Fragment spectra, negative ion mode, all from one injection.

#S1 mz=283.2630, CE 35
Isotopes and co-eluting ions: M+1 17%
**big peaks (30-100%)** 283.2627 [precursor]
**small peaks (0-10%)** 135.0433 221.1902 [C15H25O- (C3H10O lost)]
Interpretation: The ion is C18H35O2-. Eluted at 2.0 min.

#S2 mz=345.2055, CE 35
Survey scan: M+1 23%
**big peaks (30-100%)** 73.0279 123.0798 241.1585 [C17H21O- (C4H8O3 lost)]
**mid-size peaks (10-30%)** 189.0906 327.1953 [C21H27O3- (H2O lost)] 345.2067 [precursor]
**small peaks (0-10%)** 59.0124 60.9916 80.9636 85.0279 137.0956 161.0964 173.0590 225.1279 [C16H17O- (C5H12O3 lost)] 243.1376 267.1742 [C19H23O- (C2H6O3 lost)] 285.1841 296.1404 297.1855 [C20H25O2- (CH4O2 lost)] 299.1999 [C20H27O2- (CH2O2 lost)] 309.1849 [C21H25O2- (2 H2O lost)] 311.1637 [C20H23O3- (CH6O lost)]
Interpretation: C21H30O4, seen as [M-H]-. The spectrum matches Corticosterone, CC12CCC(=O)C=C1CCC1C2C(O)CC2(C)C(C(=O)CO)CCC12 (MSI level 2). (Lipids and lipid-like molecules / Steroids and steroid derivatives). Eluted at 2.0 min.

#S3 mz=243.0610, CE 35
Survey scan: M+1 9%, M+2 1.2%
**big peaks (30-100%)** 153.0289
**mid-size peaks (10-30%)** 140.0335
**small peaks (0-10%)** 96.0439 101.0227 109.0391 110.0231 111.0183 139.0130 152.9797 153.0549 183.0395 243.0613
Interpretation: Neutral formula C9H12N2O6 ([M-H]-); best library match Pseudouridine, SMILES OCC1OC(c2cnc(O)nc2O)C(O)C1O. Compound class: Nucleosides, nucleotides, and analogues / Nucleoside and nucleotide analogues. Eluted at 5.5 min.

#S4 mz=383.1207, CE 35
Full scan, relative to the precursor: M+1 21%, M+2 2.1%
**big peaks (30-100%)** 180.0650 [C7H11NNaO3-]
**mid-size peaks (10-30%)** 202.0471 [C8H10O6-•]
**small peaks (0-10%)** 72.0074 93.0330 [C4H6NaO-] 107.0486 119.0484 [C6H8NaO-] 129.0177 134.0456 163.0384 [C7H8NaO3-] 180.0025 180.0393 180.0989 180.1348 220.0582
Interpretation: [2M+Na-2H]- of Tyrosine (C9H11NO3); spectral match. NC(Cc1ccc(O)cc1)C(=O)O. (Organic acids and derivatives / Carboxylic acids and derivatives). Eluted at 6.1 min.

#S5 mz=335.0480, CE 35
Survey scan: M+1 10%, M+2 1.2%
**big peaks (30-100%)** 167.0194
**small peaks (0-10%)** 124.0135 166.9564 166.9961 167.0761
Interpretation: The ion is C10H7N8O6-. Eluted at 6.3 min.

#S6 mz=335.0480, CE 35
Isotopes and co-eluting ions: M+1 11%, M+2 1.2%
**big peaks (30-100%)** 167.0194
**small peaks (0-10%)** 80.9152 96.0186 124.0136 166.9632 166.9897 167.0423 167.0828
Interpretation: The ion is C10H7N8O6-. Eluted at 6.7 min.

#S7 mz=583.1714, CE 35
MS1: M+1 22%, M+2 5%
**big peaks (30-100%)** 159.1122 273.0717 [C10H13N2O7-] 291.0822 [C10H15N2O8-]
**mid-size peaks (10-30%)** 88.0388 157.0966 201.0865 203.1022 247.0922 [C9H15N2O6-]
**small peaks (0-10%)** 75.0072 86.0230 114.0544 131.0808 132.0286 143.0808 145.0967 171.0757 185.0916 187.0708 189.0866 215.0660 [C8H11N2O5-] 229.0818 [C9H13N2O5-] 233.0766
Interpretation: The ion is C20H31N4O16-. Likely class: Carboxylic acids and derivatives. Eluted at 9.7 min.

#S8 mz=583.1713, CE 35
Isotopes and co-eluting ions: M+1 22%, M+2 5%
**big peaks (30-100%)** 159.1123 273.0717 [C10H13N2O7-] 291.0822 [C10H15N2O8-]
**mid-size peaks (10-30%)** 88.0388 157.0967 187.0709 201.0865 203.1023 215.0659 [C8H11N2O5-] 247.0922 [C9H15N2O6-]
**small peaks (0-10%)** 75.0071 86.0231 114.0543 132.0285 141.1017 143.0809 145.0962 171.0762 185.0916 189.0860 229.0815 [C9H13N2O5-] 233.0762
Interpretation: The ion is C20H31N4O16-. Likely class: Carboxylic acids and derivatives. Eluted at 10.1 min.

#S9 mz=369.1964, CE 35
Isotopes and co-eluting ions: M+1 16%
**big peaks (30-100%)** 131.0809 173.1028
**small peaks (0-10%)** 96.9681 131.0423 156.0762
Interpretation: The ion is C12H26N8NaO4-. Another ion of the same compound would help confirm this. Eluted at 12.4 min.

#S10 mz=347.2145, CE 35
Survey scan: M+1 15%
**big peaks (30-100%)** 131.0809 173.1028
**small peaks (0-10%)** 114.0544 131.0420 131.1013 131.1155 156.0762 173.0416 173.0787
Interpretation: The ion is C12H27N8O4-. Likely class: Carboxylic acids and derivatives. Eluted at 12.4 min.

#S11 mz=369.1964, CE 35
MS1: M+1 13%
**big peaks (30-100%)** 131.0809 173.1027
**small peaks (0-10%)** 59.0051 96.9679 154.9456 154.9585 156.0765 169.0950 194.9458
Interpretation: The ion is C12H26N8NaO4-. Another ion of the same compound would help confirm this. Eluted at 12.8 min.

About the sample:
Sample origin: Mus musculus
MS platform: Thermo Q Exactive Orbitrap
Health: diabetic pregnancy (hyperglycemic)
Material: maternal serum
Treatment: 13C-glucose infusion of dam for 3 hours
Time: embryonic day 18
Genotype: Akita diabetic dam
Project: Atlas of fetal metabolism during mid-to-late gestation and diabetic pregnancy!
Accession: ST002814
